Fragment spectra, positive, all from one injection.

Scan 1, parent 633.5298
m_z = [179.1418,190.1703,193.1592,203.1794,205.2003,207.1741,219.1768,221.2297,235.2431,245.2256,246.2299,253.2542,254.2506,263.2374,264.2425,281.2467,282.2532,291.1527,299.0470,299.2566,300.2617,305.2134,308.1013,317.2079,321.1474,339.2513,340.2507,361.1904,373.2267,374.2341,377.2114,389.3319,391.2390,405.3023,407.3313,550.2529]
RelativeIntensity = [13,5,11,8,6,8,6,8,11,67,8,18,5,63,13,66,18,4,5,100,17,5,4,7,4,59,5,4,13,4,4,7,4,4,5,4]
The ion is C36H73O8+. Confidence 0.95. Elutes at 6.2 min.
Assigned peaks: 193.1592 C13H21O+ | 203.1794 C15H23+ | 207.1741 C14H23O+ | 245.2256 C18H29+ | 263.2374 C18H31O+ | 281.2467 C18H33O2+ | 299.2566 C18H35O3+ | 339.2513 C20H35O4+

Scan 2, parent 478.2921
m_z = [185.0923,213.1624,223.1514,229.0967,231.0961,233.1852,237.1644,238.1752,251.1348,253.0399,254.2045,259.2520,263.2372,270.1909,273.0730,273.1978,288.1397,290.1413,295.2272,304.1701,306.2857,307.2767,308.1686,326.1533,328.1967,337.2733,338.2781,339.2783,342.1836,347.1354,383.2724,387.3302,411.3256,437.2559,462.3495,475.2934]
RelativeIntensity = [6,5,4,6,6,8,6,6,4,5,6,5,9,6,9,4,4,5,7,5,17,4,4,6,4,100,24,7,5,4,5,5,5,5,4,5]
LPE 18:2, C23H44NO7P, [M+H]+; lysophosphatidylethanolamine by its class-specific fragments. Elutes at 6.2 min.
Assigned peaks: 237.1644 C18H21+ | 263.2372 C18H31O+ | 295.2272 C18H31O3+ (C5H14NO4P lost) | 337.2733 C21H37O3+ (C2H8NO4P lost) | 383.2724 C22H40O3P+ (CH5NO4 lost)

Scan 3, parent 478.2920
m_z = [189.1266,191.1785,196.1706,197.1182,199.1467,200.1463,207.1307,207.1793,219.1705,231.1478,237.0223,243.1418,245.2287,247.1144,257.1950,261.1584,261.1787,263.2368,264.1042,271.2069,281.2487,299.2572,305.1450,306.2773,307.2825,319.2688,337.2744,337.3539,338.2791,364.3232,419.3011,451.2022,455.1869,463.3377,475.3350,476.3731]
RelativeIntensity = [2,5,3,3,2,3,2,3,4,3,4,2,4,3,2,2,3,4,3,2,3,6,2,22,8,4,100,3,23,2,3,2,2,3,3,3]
[M+H]+ of LPE 18:2, C23H44NO7P (rule-based lipid annotation). Elutes at 6.3 min.
Assigned peaks: 191.1785 C14H23+ | 299.2572 C18H35O3+ (C5H10NO4P lost) | 337.2744 C21H37O3+ (C2H8NO4P lost)

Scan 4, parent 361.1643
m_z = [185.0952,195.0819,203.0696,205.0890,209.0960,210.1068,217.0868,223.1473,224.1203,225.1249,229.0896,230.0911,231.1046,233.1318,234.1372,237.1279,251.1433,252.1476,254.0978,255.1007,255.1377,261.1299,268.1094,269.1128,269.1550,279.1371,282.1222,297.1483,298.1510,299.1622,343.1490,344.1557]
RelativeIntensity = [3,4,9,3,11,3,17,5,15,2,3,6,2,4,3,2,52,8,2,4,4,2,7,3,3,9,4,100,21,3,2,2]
C20H25O6+; most likely C20H24O6 as [M+H]+. No structure assigned. Confidence 0.95. Elutes at 3.7 min.
Assigned peaks: 203.0696 C12H11O3+ (C8H14O3 lost) | 209.0960 C15H13O+ (C5H12O5 lost) | 223.1473 C17H19+ (C3H6O6 lost) | 224.1203 C16H16O+• | 233.1318 C18H17+ (C2H8O6 lost) | 251.1433 C18H19O+ (C2H6O5 lost) | 255.1007 C16H15O3+ (C4H10O3 lost) | 255.1377 C17H19O2+ (C3H6O4 lost) | 279.1371 C19H19O2+ (CH6O4 lost) | 297.1483 C19H21O3+ (CH2O2 + H2O lost)

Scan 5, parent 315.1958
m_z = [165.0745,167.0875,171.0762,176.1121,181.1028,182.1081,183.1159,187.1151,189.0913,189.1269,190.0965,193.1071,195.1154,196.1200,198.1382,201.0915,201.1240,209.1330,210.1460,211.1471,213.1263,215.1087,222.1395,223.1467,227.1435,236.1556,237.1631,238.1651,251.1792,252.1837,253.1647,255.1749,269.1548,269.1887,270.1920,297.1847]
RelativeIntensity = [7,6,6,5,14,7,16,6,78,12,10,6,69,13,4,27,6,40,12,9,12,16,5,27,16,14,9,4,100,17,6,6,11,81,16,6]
The ion is C20H27O3+. Confidence 0.99. Elutes at 4.7 min.
Assigned peaks: 183.1159 C14H15+ (C6H12O3 lost) | 189.0913 C12H13O2+ (C8H14O lost) | 189.1269 C13H17O+ (C7H10O2 lost) | 201.0915 C13H13O2+ (C7H14O lost) | 209.1330 C16H17+ (C4H10O3 lost) | 211.1471 C16H19+ (C4H8O3 lost) | 213.1263 C15H17O+ (C5H10O2 lost) | 227.1435 C16H19O+ (C4H8O2 lost) | 236.1556 C18H20+• | 237.1631 C18H21+ (C2H6O3 lost) | 251.1792 C19H23+ (CH2O2 + H2O lost) | 255.1749 C18H23O+ (C2H4O2 lost) | 269.1887 C19H25O+ (CH2O2 lost) | 297.1847 C20H25O2+ (H2O lost)

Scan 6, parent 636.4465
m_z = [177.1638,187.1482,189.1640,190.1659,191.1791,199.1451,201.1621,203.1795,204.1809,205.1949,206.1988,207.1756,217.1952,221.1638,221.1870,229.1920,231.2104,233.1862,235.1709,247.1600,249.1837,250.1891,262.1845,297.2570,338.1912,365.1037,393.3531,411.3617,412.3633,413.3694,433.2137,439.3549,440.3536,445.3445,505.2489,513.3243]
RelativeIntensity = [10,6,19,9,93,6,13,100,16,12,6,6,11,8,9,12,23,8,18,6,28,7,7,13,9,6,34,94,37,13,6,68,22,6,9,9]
The ion is C36H62NO8+. Likely class: Prenol lipids. Confidence 1.00. Elutes at 6.3 min.
Assigned peaks: 177.1638 C13H21+ | 187.1482 C14H19+ | 189.1640 C14H21+ | 191.1791 C14H23+ | 203.1795 C15H23+ | 205.1949 C15H25+ | 217.1952 C16H25+ | 231.2104 C17H27+ | 249.1837 C16H25O2+ | 297.2570 C22H33+ | 338.1912 C25H24N+ | 393.3531 C29H45+ | 411.3617 C29H47O+ | 439.3549 C30H47O2+ (C6H15NO6 lost) | 440.3536 C29H46NO2+ (C7H16O6 lost)

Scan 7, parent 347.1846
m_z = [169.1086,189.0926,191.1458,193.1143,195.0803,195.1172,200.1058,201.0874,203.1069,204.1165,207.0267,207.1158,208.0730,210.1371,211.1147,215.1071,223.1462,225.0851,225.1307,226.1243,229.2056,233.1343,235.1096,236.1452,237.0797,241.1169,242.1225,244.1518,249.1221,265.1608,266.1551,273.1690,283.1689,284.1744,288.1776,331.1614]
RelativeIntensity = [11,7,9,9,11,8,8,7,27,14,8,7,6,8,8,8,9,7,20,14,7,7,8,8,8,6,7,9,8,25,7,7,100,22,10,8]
The ion is C20H27O5+. Confidence 0.97. Elutes at 3.6 min.
Assigned peaks: 195.1172 C15H15+ (C5H12O5 lost) | 203.1069 C13H15O2+ (C7H12O3 lost) | 215.1071 C14H15O2+ (C6H12O3 lost) | 283.1689 C19H23O2+ (CH2O2 + H2O lost)

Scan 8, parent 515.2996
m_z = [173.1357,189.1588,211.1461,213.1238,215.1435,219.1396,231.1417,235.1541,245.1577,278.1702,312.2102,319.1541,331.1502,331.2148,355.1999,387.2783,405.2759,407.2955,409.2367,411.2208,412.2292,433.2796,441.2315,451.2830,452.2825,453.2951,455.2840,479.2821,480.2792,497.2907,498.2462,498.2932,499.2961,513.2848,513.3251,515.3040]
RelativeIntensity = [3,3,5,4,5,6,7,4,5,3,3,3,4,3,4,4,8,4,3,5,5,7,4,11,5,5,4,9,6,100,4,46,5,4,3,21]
The ion is C30H43O7+. Confidence 0.91. Elutes at 4.8 min.
Assigned peaks: 215.1435 C15H19O+ | 407.2955 C28H39O2+ (C2H4O5 lost) | 451.2830 C29H39O4+ (CH2O2 + H2O lost) | 497.2907 C30H41O6+ (H2O lost) | 515.3040 C30H43O7+ (precursor)

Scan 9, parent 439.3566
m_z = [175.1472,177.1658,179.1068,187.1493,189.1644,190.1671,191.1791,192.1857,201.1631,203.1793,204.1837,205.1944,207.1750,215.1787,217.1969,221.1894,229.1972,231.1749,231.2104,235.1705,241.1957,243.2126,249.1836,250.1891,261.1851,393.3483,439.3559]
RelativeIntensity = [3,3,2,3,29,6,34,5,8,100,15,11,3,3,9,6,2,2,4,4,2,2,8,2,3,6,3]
The ion is C30H47O2+. Confidence 1.00. Elutes at 6.3 min.
Assigned peaks: 189.1644 C14H21+ | 191.1791 C14H23+ | 201.1631 C15H21+ | 203.1793 C15H23+ | 205.1944 C15H25+ | 221.1894 C15H25O+ | 249.1836 C16H25O2+ (C14H22 lost) | 439.3559 C30H47O2+ (precursor)

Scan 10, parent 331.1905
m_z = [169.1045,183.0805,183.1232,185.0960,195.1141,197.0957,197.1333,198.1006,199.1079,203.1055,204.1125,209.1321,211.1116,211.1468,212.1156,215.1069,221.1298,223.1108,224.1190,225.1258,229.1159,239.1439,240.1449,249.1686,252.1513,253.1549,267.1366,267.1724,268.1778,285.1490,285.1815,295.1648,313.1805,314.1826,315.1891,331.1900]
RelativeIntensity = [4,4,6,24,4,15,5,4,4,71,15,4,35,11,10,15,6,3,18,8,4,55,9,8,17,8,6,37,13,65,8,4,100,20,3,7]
The ion is C20H27O4+. Likely class: Prenol lipids. Confidence 1.00. Elutes at 4.9 min.
Assigned peaks: 185.0960 C13H13O+ (C7H14O3 lost) | 197.0957 C14H13O+ (C6H14O3 lost) | 197.1333 C15H17+ (C5H10O4 lost) | 203.1055 C13H15O2+ (C7H12O2 lost) | 209.1321 C16H17+ (C4H10O4 lost) | 211.1116 C15H15O+ (C5H12O3 lost) | 215.1069 C14H15O2+ (C6H12O2 lost) | 224.1190 C16H16O+• | 239.1439 C17H19O+ (C3H8O3 lost) | 252.1513 C18H20O+• | 267.1366 C18H19O2+ (C2H8O2 lost) | 285.1490 C18H21O3+ (C2H6O lost) | 313.1805 C20H25O3+ (H2O lost) | 331.1900 C20H27O4+ (precursor)

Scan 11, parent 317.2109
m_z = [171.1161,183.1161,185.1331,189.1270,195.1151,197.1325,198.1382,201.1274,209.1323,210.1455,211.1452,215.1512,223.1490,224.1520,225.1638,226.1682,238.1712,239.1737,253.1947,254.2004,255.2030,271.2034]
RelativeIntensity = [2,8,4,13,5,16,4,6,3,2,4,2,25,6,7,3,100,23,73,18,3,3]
C20H29O3+; most likely C20H28O3 as [M+H]+. No structure assigned. Likely class: Prenol lipids. Confidence 0.99. Elutes at 5.5 min.
Ranked candidates for C20H28O3 [M+H]+: CC(C)(O)c1ccc2c(c1)CCC1C(C)(C(=O)O)CCCC21C (24%) | Majusanic acid E, CC(CO)c1ccc2c(c1)CCC1C(C)(C(=O)O)CCCC21C (4%) | CC(C)c1ccc2c(c1)C(O)CC1C(C)(C(=O)O)CCCC21C (4%) | other (68%)
Assigned peaks: 183.1161 C14H15+ (C6H14O3 lost) | 185.1331 C14H17+ (C6H12O3 lost) | 189.1270 C13H17O+ (C7H12O2 lost) | 197.1325 C15H17+ (C5H12O3 lost) | 201.1274 C14H17O+ (C6H12O2 lost) | 223.1490 C17H19+ (C3H10O3 lost) | 225.1638 C17H21+ (C3H8O3 lost) | 238.1712 C18H22+• | 253.1947 C19H25+ (CH2O2 + H2O lost)

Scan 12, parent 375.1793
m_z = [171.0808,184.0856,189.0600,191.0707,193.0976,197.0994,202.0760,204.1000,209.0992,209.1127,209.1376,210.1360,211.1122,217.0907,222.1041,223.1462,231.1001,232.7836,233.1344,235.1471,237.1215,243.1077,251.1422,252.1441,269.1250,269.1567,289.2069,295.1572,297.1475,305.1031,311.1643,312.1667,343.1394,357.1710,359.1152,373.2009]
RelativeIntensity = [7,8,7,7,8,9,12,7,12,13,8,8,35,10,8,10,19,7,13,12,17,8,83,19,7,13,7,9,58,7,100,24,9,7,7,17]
The ion is C21H27O6+. Confidence 0.99. Elutes at 4.3 min.
Assigned peaks: 171.0808 C12H11O+ | 191.0707 C11H11O3+ (C10H16O3 lost) | 209.1376 C9H21O5+ (C12H6O lost) | 211.1122 C15H15O+ (C6H12O5 lost) | 235.1471 C18H19+ (C3H8O6 lost) | 251.1422 C18H19O+ (C3H8O5 lost) | 297.1475 C19H21O3+ (C2H6O3 lost) | 305.1031 C16H17O6+ (C5H10 lost) | 311.1643 C20H23O3+ (CH2O2 + H2O lost) | 357.1710 C21H25O5+ (H2O lost)

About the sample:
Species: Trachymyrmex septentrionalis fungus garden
Mass spectrometer: maXis
Study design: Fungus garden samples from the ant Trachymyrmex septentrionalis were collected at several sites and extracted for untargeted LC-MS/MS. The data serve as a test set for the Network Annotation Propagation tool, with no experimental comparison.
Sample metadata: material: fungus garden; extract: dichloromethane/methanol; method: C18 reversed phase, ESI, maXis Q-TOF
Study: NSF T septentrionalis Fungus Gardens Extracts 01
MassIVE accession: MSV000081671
